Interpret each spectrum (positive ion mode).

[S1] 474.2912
474.2902 9 [C20H44NO11+ precursor], 447.3452 4, 429.2331 16 [C18H37O11+ (loss of C2H7N)], 235.1180 6 [C10H19O6+], 227.1040 18, 207.1231 4, 191.0913 6 [C8H15O5+], 187.1077 6, 177.1122 21 [C8H17O4+], 175.0969 8 [C8H15O4+], 163.0968 4, 157.1333 3, 147.0652 12 [C6H11O4+], 133.0859 68, 131.0704 13 [C6H11O3+], 129.1022 8, 129.0547 4, 103.1229 5, 103.0752 4 [C5H11O2+], 103.0390 100 [C4H7O3+], 89.0598 88 [C4H9O2+], 87.0441 27 [C4H7O2+], 86.0965 25, 85.0286 5 [C4H5O2+], 84.0809 8, 70.0654 8, 60.0812 4, 60.0560 5.
Annotation?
The ion is C20H44NO11+. (p = 0.99). It comes off at 2.6 min.

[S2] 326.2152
326.2174 24 [C14H32NO7+ precursor], 221.1386 3, 177.1121 9 [C8H17O4+], 133.0860 59, 107.0702 2, 89.0598 100 [C4H9O2+], 87.0442 6 [C4H7O2+], 86.0965 4, 84.0809 3.
Annotation?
Ion C14H32NO7+, likely [M+NH4]+ of C14H28O7; structure open. (p = 0.93). It comes off at 2.6 min.
Ranked candidates: 0.45 21-Crown-7, C1COCCOCCOCCOCCOCCOCCO1 as [M+NH4]+; 0.12 C=COCCOCCOCCOCCOCCOCCO as [M+NH4]+; 0.07 2-methyl-1,3,6,9,12,15,18-heptaoxacycloicosane, CC1OCCOCCOCCOCCOCCOCCO1 as [M+NH4]+; 0.03 NCCOCCOCCOCCOCCOCCOCCO as [M+H]+; 0.33 none of these

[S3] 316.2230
245.1860 2, 203.1390 3, 185.1284 25 [C9H17N2O2+], 158.1539 13 [C9H20NO+], 158.1371 3, 157.1336 88 [C8H17N2O+], 156.1384 2, 132.1019 8 [C6H14NO2+], 129.1022 3, 87.0997 3, 86.0965 100 [C5H12N+], 84.0809 6 [C5H10N+], 72.0810 3, 70.0654 3, 69.0702 3.
Annotation?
Ion C15H30N3O4+, likely [M+H]+ of C15H29N3O4; structure open. (p = 0.99). It comes off at 2.7 min.
Ranked candidates for C15H29N3O4 [M+H]+: 0.08 Ala-Ile-Ile, CCC(C)C(NC(=O)C(NC(=O)C(C)N)C(C)CC)C(=O)O; 0.06 Ala-Ile-Leu, CCC(C)C(NC(=O)C(C)N)C(=O)NC(CC(C)C)C(=O)O; 0.05 Ala-Leu-Ile, CCC(C)C(NC(=O)C(CC(C)C)NC(=O)C(C)N)C(=O)O; 0.03 Ala-Leu-Leu, CC(C)CC(NC(=O)C(CC(C)C)NC(=O)C(C)N)C(=O)O; 0.78 none of these

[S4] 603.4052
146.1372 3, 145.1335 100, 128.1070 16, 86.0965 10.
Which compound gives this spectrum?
Unassigned. It comes off at 2.8 min.

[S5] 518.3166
518.3160 7 [C22H48NO12+ precursor], 473.2595 9 [C20H41O12+ (loss of C2H7N)], 447.3490 2, 235.1179 6 [C10H19O6+], 221.1385 3, 207.1229 4 [C9H19O5+], 191.0914 6 [C8H15O5+], 177.1122 17 [C8H17O4+], 175.0965 7 [C8H15O4+], 163.0965 4, 147.0652 13 [C6H11O4+], 133.0859 61, 131.0703 11 [C6H11O3+], 121.0859 2, 119.0703 2, 113.0597 5 [C6H9O2+], 107.0703 2, 103.0752 3, 103.0390 100 [C4H7O3+], 89.0597 77 [C4H9O2+], 87.0441 28 [C4H7O2+], 86.0966 4, 84.0810 2, 59.0496 3.
What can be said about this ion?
Ion C22H48NO12+, likely [M+NH4]+ of C22H44O12; structure open. Class: Carboxylic acids and derivatives. (p = 0.94). It comes off at 2.8 min.
Ranked candidates for C22H44O12 [M+NH4]+: 0.20 CCOC(=O)COCCOCCOCCOCCOCCOCCOCCOCCOCCO (in silico); 0.03 COC(=O)CCOCCOCCOCCOCCOCCOCCOCCOCCOCCO; 0.77 none of these

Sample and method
Organism or sample type: Homo sapiens
MS platform: Q Exactive
Study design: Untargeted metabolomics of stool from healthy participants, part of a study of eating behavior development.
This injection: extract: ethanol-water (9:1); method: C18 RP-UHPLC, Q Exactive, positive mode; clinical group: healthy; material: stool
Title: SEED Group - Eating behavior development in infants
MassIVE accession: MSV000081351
